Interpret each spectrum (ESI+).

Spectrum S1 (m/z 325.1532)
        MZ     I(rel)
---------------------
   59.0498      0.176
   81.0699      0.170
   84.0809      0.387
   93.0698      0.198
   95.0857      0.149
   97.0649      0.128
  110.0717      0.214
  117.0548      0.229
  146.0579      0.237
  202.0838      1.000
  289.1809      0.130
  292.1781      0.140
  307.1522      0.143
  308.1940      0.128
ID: The ion is C17H22N2NaO3+. Another ion of the same compound would help confirm this. Retention time: 2.7 min.
Peak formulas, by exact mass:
59.0498 = C3H7O+
81.0699 = C6H9+
84.0809 = C5H10N+
93.0698 = C7H9+
95.0857 = C7H11+
97.0649 = C6H9O+
117.0548 = C5H9O3+
146.0579 = C7H9NNaO+
202.0838 = C10H13NNaO2+

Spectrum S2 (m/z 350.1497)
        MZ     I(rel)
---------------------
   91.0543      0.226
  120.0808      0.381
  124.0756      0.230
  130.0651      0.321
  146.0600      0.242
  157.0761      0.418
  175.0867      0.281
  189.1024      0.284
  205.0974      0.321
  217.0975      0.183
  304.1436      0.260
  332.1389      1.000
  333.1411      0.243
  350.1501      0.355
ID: Ion C20H20N3O3+, likely [M+H]+ of C20H19N3O3; structure open. Retention time: 3.2 min.
Candidates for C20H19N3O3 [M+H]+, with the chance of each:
O=C1NC(Cc2ccccc2)C(=O)N2C1CC1(O)c3ccccc3NC21, p=0.50
O=C1NC(Cc2cn(O)c3ccccc23)C(=O)NC1Cc1ccccc1, p=0.06
something else, p=0.44
Peak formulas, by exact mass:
91.0543 = C7H7+
120.0808 = C8H10N+
124.0756 = C7H10NO+
130.0651 = C9H8N+
146.0600 = C9H8NO+
157.0761 = C10H9N2+
175.0867 = C10H11N2O+
189.1024 = C11H13N2O+
205.0974 = C11H13N2O2+
217.0975 = C12H13N2O2+
304.1436 = C19H18N3O+
332.1389 = C20H18N3O2+
350.1501 = precursor

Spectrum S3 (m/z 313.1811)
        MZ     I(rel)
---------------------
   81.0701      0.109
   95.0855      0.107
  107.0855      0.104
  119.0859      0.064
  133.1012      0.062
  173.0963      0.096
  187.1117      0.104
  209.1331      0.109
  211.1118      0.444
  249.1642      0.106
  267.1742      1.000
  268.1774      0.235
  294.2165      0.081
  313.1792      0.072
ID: The ion is C20H25O3+. Retention time: 3.4 min.
Peak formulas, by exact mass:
81.0701 = C6H9+
95.0855 = C7H11+
107.0855 = C8H11+
119.0859 = C9H11+
173.0963 = C12H13O+
187.1117 = C13H15O+
209.1331 = C16H17+
211.1118 = C15H15O+
249.1642 = C19H21+
267.1742 = C19H23O+
313.1792 = precursor

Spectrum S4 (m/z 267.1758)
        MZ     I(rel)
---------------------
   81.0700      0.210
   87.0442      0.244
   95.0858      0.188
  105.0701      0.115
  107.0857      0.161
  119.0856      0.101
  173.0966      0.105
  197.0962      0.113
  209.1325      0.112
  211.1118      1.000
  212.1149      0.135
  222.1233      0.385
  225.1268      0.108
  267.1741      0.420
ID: The ion is C19H23O+. Retention time: 3.4 min.
Peak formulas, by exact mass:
81.0700 = C6H9+
95.0858 = C7H11+
105.0701 = C8H9+
107.0857 = C8H11+
119.0856 = C9H11+
173.0966 = C12H13O+
197.0962 = C14H13O+
209.1325 = C16H17+
211.1118 = C15H15O+
225.1268 = C16H17O+
267.1741 = precursor

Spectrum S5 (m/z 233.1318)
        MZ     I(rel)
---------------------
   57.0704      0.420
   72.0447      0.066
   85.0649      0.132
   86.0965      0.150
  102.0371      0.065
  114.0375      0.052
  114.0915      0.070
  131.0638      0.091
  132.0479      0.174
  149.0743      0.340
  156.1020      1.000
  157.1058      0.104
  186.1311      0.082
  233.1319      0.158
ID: Ion C10H21N2O2S+, likely [M+H]+ of C10H20N2O2S; structure open. Likely class: Carboxylic acids and derivatives. Retention time: 3.2 min.
Candidates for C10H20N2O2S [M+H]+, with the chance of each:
CCC(C)C(=O)NCCC(=O)NCCS (in silico), p=0.15
something else, p=0.85
Peak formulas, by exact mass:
57.0704 = C4H9+
72.0447 = C3H6NO+
85.0649 = C5H9O+
86.0965 = C5H12N+
102.0371 = C4H8NS+
114.0375 = C5H8NS+
114.0915 = C6H12NO+
131.0638 = C5H11N2S+
132.0479 = C5H10NOS+
149.0743 = C5H13N2OS+
156.1020 = C8H14NO2+
233.1319 = precursor

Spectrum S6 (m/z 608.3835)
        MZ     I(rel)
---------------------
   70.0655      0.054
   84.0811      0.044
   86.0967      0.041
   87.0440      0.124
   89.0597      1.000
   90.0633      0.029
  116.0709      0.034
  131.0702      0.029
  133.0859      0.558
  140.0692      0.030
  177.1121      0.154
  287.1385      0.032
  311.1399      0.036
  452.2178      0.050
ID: The ion is C26H58NO14+. Likely class: Organooxygen compounds. Retention time: 2.5 min.
Peak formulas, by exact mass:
87.0440 = C4H7O2+
89.0597 = C4H9O2+
177.1121 = C8H17O4+

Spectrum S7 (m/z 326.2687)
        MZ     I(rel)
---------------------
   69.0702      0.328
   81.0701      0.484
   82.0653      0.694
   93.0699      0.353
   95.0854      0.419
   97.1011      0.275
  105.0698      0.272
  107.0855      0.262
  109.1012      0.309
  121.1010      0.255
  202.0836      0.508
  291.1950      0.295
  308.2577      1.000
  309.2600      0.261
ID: The ion is C19H36NO3+. Retention time: 3.3 min.
Peak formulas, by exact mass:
69.0702 = C5H9+
81.0701 = C6H9+
82.0653 = C5H8N+
93.0699 = C7H9+
95.0854 = C7H11+
97.1011 = C7H13+
105.0698 = C8H9+
107.0855 = C8H11+
109.1012 = C8H13+
308.2577 = C19H34NO2+

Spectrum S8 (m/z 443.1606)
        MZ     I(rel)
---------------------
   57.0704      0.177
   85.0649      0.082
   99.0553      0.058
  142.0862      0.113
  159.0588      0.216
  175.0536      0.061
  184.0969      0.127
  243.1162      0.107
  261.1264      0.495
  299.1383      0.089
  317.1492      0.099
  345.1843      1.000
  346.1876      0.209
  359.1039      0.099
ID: Ion C16H32N2O8PS+, likely [M+H]+ of C16H31N2O8PS; structure open. Likely class: Carboxylic acids and derivatives. Retention time: 2.7 min.
Peak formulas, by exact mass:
57.0704 = C4H9+
85.0649 = C5H9O+
99.0553 = C4H7N2O+
142.0862 = C7H12NO2+
159.0588 = C6H11N2OS+
184.0969 = C9H14NO3+
243.1162 = C11H19N2O2S+
299.1383 = C10H24N2O6P+
345.1843 = C16H29N2O4S+
359.1039 = C11H24N2O7PS+

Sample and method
Source: Mus musculus
Mass spectrometer: Q Exactive
Study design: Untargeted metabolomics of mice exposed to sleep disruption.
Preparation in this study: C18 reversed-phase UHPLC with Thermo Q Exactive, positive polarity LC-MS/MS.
Sample metadata: method: C18 reversed-phase UHPLC, positive mode, Q Exactive; treatment: sleep disruption (group not specified); strain: C57BL/6N
Title: ONR MouseStudy
